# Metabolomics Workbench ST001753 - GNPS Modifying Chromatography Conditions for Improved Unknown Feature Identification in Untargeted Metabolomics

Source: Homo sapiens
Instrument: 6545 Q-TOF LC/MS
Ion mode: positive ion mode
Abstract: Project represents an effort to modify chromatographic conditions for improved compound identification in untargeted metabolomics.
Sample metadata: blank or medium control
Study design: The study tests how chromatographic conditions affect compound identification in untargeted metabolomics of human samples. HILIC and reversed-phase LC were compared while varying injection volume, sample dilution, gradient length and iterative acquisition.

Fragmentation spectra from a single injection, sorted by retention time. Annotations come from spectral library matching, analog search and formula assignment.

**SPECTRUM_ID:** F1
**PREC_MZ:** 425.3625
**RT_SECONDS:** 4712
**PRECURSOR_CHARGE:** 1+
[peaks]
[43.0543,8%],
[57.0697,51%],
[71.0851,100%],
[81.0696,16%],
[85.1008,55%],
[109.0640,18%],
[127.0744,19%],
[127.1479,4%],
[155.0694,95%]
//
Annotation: C26H48O4, seen as [M+H]+. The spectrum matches DINCH, CC(C)CCCCCCOC(=O)C1CCCCC1C(=O)OCCCCCCC(C)C (MSI level 2).
Peaks: 155.0694 C8H11O3+ | 127.1479 C9H19+ from *CCCCCCC(C)C | 127.0744 C7H11O2+ | 109.0640 C7H9O+ | 85.1008 C6H13+ from *CCCC(C)C | 81.0696 C6H9+ | 71.0851 C5H11+ from *CCC(C)C | 57.0697 C4H9+ from *CC(C)C

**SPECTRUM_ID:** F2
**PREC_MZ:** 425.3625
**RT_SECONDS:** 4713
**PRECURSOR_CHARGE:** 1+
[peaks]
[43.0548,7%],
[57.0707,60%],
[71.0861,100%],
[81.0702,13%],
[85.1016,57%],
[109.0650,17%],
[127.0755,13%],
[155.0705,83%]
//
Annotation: Level 2: DINCH | C26H48O4 | [M+H]+ | CC(C)CCCCCCOC(=O)C1CCCCC1C(=O)OCCCCCCC(C)C.
Peaks: 155.0705 C8H11O3+ | 127.0755 C7H11O2+ | 109.0650 C7H9O+ | 85.1016 C6H13+ from *CCCC(C)C | 81.0702 C6H9+ | 71.0861 C5H11+ from *CCC(C)C | 57.0707 C4H9+ from *CC(C)C

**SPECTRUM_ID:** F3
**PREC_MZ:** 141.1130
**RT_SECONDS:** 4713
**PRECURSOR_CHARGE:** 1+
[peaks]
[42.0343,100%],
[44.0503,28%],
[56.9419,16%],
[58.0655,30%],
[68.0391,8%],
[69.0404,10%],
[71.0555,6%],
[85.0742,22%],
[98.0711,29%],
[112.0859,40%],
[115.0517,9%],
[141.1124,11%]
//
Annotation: Neutral formula C6H12N4 ([M+H]+); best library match Methenamine, SMILES C1N2CN3CN1CN(C2)C3.
Peaks: 141.1124 precursor | 112.0859 C5H10N3+ loss of CH3N | 98.0711 C4H8N3+ loss of C2H5N | 58.0655 C3H8N+ loss of C3H5N3 | 44.0503 C2H6N+ loss of C4H7N3 | 42.0343 C2H4N+ loss of C4H9N3

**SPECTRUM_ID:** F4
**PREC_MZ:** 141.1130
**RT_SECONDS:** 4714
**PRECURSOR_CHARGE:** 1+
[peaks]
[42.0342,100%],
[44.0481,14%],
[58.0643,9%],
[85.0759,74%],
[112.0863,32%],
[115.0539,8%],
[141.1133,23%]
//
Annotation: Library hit: Methenamine; C6H12N4; [M+H]+; C1N2CN3CN1CN(C2)C3.
Peaks: 141.1133 precursor | 112.0863 C5H10N3+ loss of CH3N | 85.0759 C4H9N2+ loss of C2H4N2 | 58.0643 C3H8N+ loss of C3H5N3 | 42.0342 C2H4N+ loss of C4H9N3

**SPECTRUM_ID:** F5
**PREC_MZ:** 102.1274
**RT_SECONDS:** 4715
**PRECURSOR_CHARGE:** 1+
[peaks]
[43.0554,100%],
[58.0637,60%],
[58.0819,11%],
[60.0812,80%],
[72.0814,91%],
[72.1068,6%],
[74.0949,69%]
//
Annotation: Ion formula C6H16N+; adduct and structure open.
Peaks: 72.0814 C4H10N+ loss of C2H6 | 60.0812 C3H10N+ loss of C3H6 | 43.0554 C3H7+ loss of C3H9N

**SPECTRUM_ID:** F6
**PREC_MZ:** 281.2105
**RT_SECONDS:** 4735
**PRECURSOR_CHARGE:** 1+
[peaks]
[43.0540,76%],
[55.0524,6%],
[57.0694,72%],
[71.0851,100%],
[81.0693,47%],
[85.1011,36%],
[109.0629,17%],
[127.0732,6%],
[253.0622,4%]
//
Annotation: Ion formula C17H29O3+; adduct and structure open.
Peaks: 85.1011 C6H13+ loss of C11H16O3 | 81.0693 C6H9+ | 71.0851 C5H11+ | 57.0694 C4H9+ | 43.0540 C3H7+

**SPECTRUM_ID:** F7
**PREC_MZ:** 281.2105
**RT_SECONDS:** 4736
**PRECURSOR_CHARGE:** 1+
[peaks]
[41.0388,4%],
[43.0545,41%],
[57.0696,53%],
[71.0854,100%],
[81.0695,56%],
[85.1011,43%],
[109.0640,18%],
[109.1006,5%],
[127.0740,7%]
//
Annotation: Ion formula C17H29O3+; adduct and structure open.
Peaks: 109.1006 C8H13+ loss of C9H16O3 | 109.0640 C7H9O+ loss of C10H20O2 | 85.1011 C6H13+ loss of C11H16O3 | 81.0695 C6H9+ | 71.0854 C5H11+ | 57.0696 C4H9+ | 43.0545 C3H7+ | 41.0388 C3H5+

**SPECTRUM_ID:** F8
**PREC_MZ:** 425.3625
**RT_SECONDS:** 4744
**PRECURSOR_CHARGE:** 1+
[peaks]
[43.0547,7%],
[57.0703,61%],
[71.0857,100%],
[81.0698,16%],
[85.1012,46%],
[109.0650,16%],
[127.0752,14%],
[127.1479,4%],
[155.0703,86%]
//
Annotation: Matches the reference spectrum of DINCH. Formula C26H48O4, ion [M+H]+, structure CC(C)CCCCCCOC(=O)C1CCCCC1C(=O)OCCCCCCC(C)C.
Peaks: 155.0703 C8H11O3+ | 127.1479 C9H19+ from *CCCCCCC(C)C | 127.0752 C7H11O2+ | 109.0650 C7H9O+ | 85.1012 C6H13+ from *CCCC(C)C | 81.0698 C6H9+ | 71.0857 C5H11+ from *CCC(C)C | 57.0703 C4H9+ from *CC(C)C

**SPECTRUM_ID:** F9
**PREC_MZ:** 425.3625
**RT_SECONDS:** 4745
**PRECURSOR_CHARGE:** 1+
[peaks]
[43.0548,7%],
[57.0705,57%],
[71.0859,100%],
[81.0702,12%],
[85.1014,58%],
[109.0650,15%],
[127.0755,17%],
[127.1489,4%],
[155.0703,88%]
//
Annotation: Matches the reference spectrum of DINCH. Formula C26H48O4, ion [M+H]+, structure CC(C)CCCCCCOC(=O)C1CCCCC1C(=O)OCCCCCCC(C)C.
Peaks: 155.0703 C8H11O3+ | 127.1489 C9H19+ from *CCCCCCC(C)C | 127.0755 C7H11O2+ | 109.0650 C7H9O+ | 85.1014 C6H13+ from *CCCC(C)C | 81.0702 C6H9+ | 71.0859 C5H11+ from *CCC(C)C | 57.0705 C4H9+ from *CC(C)C

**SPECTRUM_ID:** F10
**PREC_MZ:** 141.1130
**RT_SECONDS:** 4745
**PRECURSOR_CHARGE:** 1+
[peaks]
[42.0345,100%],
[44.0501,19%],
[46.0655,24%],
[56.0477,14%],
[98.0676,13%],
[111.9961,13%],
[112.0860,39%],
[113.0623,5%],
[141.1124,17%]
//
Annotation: Likely formula C6H12N4 ([M+H]+, ion C6H13N4+).
Possible structures for C6H12N4 [M+H]+ (probability): 0.30 Methenamine, C1N2CN3CN1CN(C2)C3 | 0.17 1,3,5,7-tetrazatricyclo[5.1.1.13,5]decane, C1N2CN1CN1CN(C1)C2 | 0.53 something else
Peaks: 141.1124 precursor | 112.0860 C5H10N3+ loss of CH3N | 46.0655 C2H8N+ loss of C4H5N3 | 44.0501 C2H6N+ loss of C4H7N3 | 42.0345 C2H4N+ loss of C4H9N3

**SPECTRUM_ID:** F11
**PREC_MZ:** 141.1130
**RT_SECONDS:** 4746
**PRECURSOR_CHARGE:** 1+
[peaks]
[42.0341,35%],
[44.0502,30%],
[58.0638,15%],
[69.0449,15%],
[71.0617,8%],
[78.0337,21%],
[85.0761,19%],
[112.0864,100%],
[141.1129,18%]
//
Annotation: Putatively Methenamine (C6H12N4, [M+H]+): C1N2CN3CN1CN(C2)C3.
Peaks: 141.1129 precursor | 112.0864 C5H10N3+ loss of CH3N | 85.0761 C4H9N2+ loss of C2H4N2 | 69.0449 C3H5N2+ loss of C3H8N2 | 44.0502 C2H6N+ loss of C4H7N3 | 42.0341 C2H4N+ loss of C4H9N3

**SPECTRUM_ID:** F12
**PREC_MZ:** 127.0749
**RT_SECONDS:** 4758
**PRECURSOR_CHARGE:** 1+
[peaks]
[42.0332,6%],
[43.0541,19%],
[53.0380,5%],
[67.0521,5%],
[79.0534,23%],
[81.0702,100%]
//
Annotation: Likely formula C7H10O2 ([M+H]+, ion C7H11O2+).
Peaks: 81.0702 C6H9+ loss of CH2O2 | 79.0534 C6H7+ loss of CH4O2 | 53.0380 C4H5+ loss of C3H6O2 | 43.0541 C3H7+ loss of C4H4O2

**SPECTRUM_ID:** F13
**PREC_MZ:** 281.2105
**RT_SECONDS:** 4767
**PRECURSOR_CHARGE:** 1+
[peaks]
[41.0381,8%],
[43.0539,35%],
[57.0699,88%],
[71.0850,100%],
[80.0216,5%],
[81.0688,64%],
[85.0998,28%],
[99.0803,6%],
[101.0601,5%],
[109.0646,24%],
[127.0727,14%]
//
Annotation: Ion formula C17H29O3+; adduct and structure open.
Peaks: 109.0646 C7H9O+ loss of C10H20O2 | 101.0601 C5H9O2+ loss of C12H20O | 99.0803 C6H11O+ loss of C11H18O2 | 81.0688 C6H9+ | 71.0850 C5H11+ | 57.0699 C4H9+ | 43.0539 C3H7+ | 41.0381 C3H5+

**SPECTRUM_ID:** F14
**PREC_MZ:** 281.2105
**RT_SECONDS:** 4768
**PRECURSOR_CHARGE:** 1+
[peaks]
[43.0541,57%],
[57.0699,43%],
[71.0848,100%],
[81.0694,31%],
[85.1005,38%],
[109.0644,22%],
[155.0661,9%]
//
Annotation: Ion formula C17H29O3+; adduct and structure open.
Peaks: 109.0644 C7H9O+ loss of C10H20O2 | 85.1005 C6H13+ loss of C11H16O3 | 81.0694 C6H9+ | 71.0848 C5H11+ | 57.0699 C4H9+ | 43.0541 C3H7+

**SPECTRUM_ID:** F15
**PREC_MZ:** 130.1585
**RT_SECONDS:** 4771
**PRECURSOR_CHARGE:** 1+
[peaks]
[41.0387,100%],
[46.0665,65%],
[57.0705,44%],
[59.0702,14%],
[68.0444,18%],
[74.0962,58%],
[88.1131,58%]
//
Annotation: Ion formula C8H20N+; adduct and structure open. Class: Organonitrogen compounds.
Peaks: 88.1131 C5H14N+ loss of C3H6 | 74.0962 C4H12N+ loss of C4H8 | 57.0705 C4H9+ loss of C4H11N | 41.0387 C3H5+ loss of C5H15N

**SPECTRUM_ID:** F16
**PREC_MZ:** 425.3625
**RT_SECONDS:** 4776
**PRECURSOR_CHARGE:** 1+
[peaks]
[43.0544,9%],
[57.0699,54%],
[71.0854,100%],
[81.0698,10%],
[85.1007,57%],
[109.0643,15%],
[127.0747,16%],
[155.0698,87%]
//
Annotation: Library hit: DINCH; C26H48O4; [M+H]+; CC(C)CCCCCCOC(=O)C1CCCCC1C(=O)OCCCCCCC(C)C. A positional isomer or stereoisomer could give the same spectrum.
Peaks: 155.0698 C8H11O3+ | 127.0747 C7H11O2+ | 109.0643 C7H9O+ | 85.1007 C6H13+ from *CCCC(C)C | 81.0698 C6H9+ | 71.0854 C5H11+ from *CCC(C)C | 57.0699 C4H9+ from *CC(C)C

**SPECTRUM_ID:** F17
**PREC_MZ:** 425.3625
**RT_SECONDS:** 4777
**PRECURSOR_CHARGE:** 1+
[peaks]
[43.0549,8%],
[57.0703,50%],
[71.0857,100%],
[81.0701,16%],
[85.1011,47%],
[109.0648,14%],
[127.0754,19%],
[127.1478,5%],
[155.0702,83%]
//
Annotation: [M+H]+ of DINCH (C26H48O4); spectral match. CC(C)CCCCCCOC(=O)C1CCCCC1C(=O)OCCCCCCC(C)C.
Peaks: 155.0702 C8H11O3+ | 127.1478 C9H19+ from *CCCCCCC(C)C | 127.0754 C7H11O2+ | 109.0648 C7H9O+ | 85.1011 C6H13+ from *CCCC(C)C | 81.0701 C6H9+ | 71.0857 C5H11+ from *CCC(C)C | 57.0703 C4H9+ from *CC(C)C

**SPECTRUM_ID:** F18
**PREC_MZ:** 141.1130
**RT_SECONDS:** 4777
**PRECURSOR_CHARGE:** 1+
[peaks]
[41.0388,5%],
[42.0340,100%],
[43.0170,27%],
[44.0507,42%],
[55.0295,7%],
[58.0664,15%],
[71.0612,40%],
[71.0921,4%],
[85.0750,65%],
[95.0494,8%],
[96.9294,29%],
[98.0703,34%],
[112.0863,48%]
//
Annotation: Neutral formula C6H12N4 ([M+H]+); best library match Methenamine, SMILES C1N2CN3CN1CN(C2)C3.
Peaks: 112.0863 C5H10N3+ loss of CH3N | 98.0703 C4H8N3+ loss of C2H5N | 85.0750 C4H9N2+ loss of C2H4N2 | 71.0612 C3H7N2+ loss of C3H6N2 | 42.0340 C2H4N+ loss of C4H9N3

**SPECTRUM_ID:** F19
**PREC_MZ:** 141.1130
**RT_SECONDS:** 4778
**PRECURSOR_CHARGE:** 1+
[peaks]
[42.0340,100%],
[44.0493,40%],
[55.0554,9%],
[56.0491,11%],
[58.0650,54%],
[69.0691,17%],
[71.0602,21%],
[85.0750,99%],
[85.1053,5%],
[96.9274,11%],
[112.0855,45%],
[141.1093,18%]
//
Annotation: [M+H]+, C6H12N4, C1N2CN3CN1CN(C2)C3, Methenamine [level 2].
Peaks: 85.0750 C4H9N2+ loss of C2H4N2 | 71.0602 C3H7N2+ loss of C3H6N2 | 58.0650 C3H8N+ loss of C3H5N3 | 44.0493 C2H6N+ loss of C4H7N3 | 42.0340 C2H4N+ loss of C4H9N3

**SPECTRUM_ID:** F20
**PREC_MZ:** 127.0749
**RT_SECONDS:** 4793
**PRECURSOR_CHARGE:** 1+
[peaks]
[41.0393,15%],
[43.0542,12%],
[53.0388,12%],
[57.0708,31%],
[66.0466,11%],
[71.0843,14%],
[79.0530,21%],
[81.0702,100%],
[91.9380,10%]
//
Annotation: Ion formula C7H11O2+; adduct and structure open.
Peaks: 81.0702 C6H9+ loss of CH2O2 | 57.0708 C4H9+ loss of C3H2O2 | 53.0388 C4H5+ loss of C3H6O2 | 43.0542 C3H7+ loss of C4H4O2 | 41.0393 C3H5+ loss of C4H6O2

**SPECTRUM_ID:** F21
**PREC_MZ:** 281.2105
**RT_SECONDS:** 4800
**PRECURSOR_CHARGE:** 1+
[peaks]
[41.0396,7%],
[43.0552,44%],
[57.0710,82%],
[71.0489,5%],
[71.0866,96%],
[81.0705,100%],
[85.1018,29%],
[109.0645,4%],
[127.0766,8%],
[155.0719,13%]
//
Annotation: Ion formula C17H29O3+; adduct and structure open.
Peaks: 109.0645 C7H9O+ loss of C10H20O2 | 85.1018 C6H13+ loss of C11H16O3 | 81.0705 C6H9+ | 71.0866 C5H11+ | 71.0489 C4H7O+ | 57.0710 C4H9+ | 43.0552 C3H7+ | 41.0396 C3H5+

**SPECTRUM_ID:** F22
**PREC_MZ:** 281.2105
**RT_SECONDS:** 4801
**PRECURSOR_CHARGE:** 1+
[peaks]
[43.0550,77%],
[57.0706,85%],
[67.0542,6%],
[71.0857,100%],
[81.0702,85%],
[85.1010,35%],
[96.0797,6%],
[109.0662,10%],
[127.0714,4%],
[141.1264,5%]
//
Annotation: Ion formula C17H29O3+; adduct and structure open.
Peaks: 141.1264 C9H17O+ loss of C8H12O2 | 85.1010 C6H13+ loss of C11H16O3 | 81.0702 C6H9+ | 71.0857 C5H11+ | 67.0542 C5H7+ | 57.0706 C4H9+ | 43.0550 C3H7+

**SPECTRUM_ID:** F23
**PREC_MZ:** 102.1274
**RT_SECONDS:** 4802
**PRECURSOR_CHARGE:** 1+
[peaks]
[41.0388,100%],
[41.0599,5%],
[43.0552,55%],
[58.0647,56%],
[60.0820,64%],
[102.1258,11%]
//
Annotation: Ion formula C6H16N+; adduct and structure open.
Peaks: 58.0647 C3H8N+ loss of C3H8 | 43.0552 C3H7+ loss of C3H9N | 41.0388 C3H5+ loss of C3H11N

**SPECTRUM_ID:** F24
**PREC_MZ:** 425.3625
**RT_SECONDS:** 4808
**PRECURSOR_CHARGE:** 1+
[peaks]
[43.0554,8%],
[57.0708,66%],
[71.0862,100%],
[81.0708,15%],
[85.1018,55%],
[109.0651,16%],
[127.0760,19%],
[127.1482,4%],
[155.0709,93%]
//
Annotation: DINCH, C26H48O4, [M+H]+, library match (level 2). SMILES CC(C)CCCCCCOC(=O)C1CCCCC1C(=O)OCCCCCCC(C)C No standard was run, so an isomer is possible.
Peaks: 155.0709 C8H11O3+ | 127.1482 C9H19+ from *CCCCCCC(C)C | 127.0760 C7H11O2+ | 109.0651 C7H9O+ | 85.1018 C6H13+ from *CCCC(C)C | 81.0708 C6H9+ | 71.0862 C5H11+ from *CCC(C)C | 57.0708 C4H9+ from *CC(C)C

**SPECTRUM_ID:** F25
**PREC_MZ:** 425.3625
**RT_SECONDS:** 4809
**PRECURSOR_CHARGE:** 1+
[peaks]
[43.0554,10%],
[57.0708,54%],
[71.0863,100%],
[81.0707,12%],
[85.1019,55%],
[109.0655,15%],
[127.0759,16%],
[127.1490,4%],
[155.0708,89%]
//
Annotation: Neutral formula C26H48O4 ([M+H]+); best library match DINCH, SMILES CC(C)CCCCCCOC(=O)C1CCCCC1C(=O)OCCCCCCC(C)C.
Peaks: 155.0708 C8H11O3+ | 127.1490 C9H19+ from *CCCCCCC(C)C | 127.0759 C7H11O2+ | 109.0655 C7H9O+ | 85.1019 C6H13+ from *CCCC(C)C | 81.0707 C6H9+ | 71.0863 C5H11+ from *CCC(C)C | 57.0708 C4H9+ from *CC(C)C

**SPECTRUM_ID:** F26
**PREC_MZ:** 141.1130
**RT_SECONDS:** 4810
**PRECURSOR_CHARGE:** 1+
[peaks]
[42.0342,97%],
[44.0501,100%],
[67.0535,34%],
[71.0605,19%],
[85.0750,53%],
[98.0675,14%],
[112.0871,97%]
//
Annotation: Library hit: Methenamine; C6H12N4; [M+H]+; C1N2CN3CN1CN(C2)C3. A positional isomer or stereoisomer could give the same spectrum.
Peaks: 112.0871 C5H10N3+ loss of CH3N | 85.0750 C4H9N2+ loss of C2H4N2 | 71.0605 C3H7N2+ loss of C3H6N2 | 44.0501 C2H6N+ loss of C4H7N3 | 42.0342 C2H4N+ loss of C4H9N3

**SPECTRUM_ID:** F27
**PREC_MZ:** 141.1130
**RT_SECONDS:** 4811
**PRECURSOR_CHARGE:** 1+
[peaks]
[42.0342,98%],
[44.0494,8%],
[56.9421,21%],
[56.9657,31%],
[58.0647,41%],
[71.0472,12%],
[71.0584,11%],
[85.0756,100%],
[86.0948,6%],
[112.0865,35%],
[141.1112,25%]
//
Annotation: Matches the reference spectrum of Methenamine. Formula C6H12N4, ion [M+H]+, structure C1N2CN3CN(C2)CN1C3.
Peaks: 112.0865 C5H10N3+ loss of CH3N | 85.0756 C4H9N2+ loss of C2H4N2 | 58.0647 C3H8N+ loss of C3H5N3 | 44.0494 C2H6N+ loss of C4H7N3 | 42.0342 C2H4N+ loss of C4H9N3

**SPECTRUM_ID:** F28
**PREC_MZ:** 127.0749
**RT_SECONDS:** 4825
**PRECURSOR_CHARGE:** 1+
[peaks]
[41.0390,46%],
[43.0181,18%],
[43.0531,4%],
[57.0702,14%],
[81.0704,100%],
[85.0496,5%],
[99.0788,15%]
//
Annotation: Ion formula C7H11O2+; adduct and structure open.
Peaks: 81.0704 C6H9+ loss of CH2O2 | 57.0702 C4H9+ loss of C3H2O2 | 43.0531 C3H7+ loss of C4H4O2 | 43.0181 C2H3O+ loss of C5H8O | 41.0390 C3H5+ loss of C4H6O2

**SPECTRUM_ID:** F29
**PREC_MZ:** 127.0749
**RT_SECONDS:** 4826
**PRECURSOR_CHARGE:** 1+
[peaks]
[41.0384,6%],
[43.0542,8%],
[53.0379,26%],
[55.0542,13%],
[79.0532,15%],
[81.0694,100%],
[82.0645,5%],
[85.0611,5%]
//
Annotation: Ion formula C7H11O2+; adduct and structure open.
Peaks: 81.0694 C6H9+ loss of CH2O2 | 79.0532 C6H7+ loss of CH4O2 | 55.0542 C4H7+ loss of C3H4O2 | 53.0379 C4H5+ loss of C3H6O2 | 43.0542 C3H7+ loss of C4H4O2 | 41.0384 C3H5+ loss of C4H6O2

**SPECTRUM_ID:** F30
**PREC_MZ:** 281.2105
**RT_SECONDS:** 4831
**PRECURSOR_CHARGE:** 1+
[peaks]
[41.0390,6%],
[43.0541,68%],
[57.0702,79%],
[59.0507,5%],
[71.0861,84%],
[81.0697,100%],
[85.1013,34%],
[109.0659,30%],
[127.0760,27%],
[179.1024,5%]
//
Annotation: Ion formula C17H29O3+; adduct and structure open.
Peaks: 127.0760 C7H11O2+ loss of C10H18O | 109.0659 C7H9O+ loss of C10H20O2 | 85.1013 C6H13+ loss of C11H16O3 | 81.0697 C6H9+ | 71.0861 C5H11+ | 57.0702 C4H9+ | 43.0541 C3H7+ | 41.0390 C3H5+

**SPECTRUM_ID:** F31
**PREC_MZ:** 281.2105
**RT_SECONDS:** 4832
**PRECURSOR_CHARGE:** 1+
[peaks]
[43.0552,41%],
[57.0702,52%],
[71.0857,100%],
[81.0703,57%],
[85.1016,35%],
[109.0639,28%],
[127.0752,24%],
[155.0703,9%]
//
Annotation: Ion formula C17H29O3+; adduct and structure open.
Peaks: 155.0703 C8H11O3+ loss of C9H18 | 127.0752 C7H11O2+ loss of C10H18O | 109.0639 C7H9O+ loss of C10H20O2 | 85.1016 C6H13+ loss of C11H16O3 | 81.0703 C6H9+ | 71.0857 C5H11+ | 57.0702 C4H9+ | 43.0552 C3H7+

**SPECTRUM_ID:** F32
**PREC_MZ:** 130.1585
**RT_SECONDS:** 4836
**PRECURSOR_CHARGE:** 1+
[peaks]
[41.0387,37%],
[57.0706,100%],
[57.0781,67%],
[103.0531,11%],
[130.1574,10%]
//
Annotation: Ion formula C8H20N+; adduct and structure open. Class: Organonitrogen compounds.
Peaks: 57.0706 C4H9+ loss of C4H11N | 41.0387 C3H5+ loss of C5H15N

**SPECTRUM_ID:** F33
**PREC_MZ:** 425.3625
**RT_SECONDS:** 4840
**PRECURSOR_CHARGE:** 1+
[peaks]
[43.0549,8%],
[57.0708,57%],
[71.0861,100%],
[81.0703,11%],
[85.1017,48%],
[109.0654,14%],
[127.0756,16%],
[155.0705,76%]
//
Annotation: Putatively DINCH (C26H48O4, [M+H]+): C(CCCCOC(=O)C1CCCCC1C(=O)OCCCCCCC(C)C)CC(C)C.
Peaks: 155.0705 C8H11O3+ | 127.0756 C7H11O2+ | 109.0654 C7H9O+ | 85.1017 C6H13+ from *CCCC(C)C | 81.0703 C6H9+ | 71.0861 C5H11+ from *CCC(C)C | 57.0708 C4H9+ from *CC(C)C
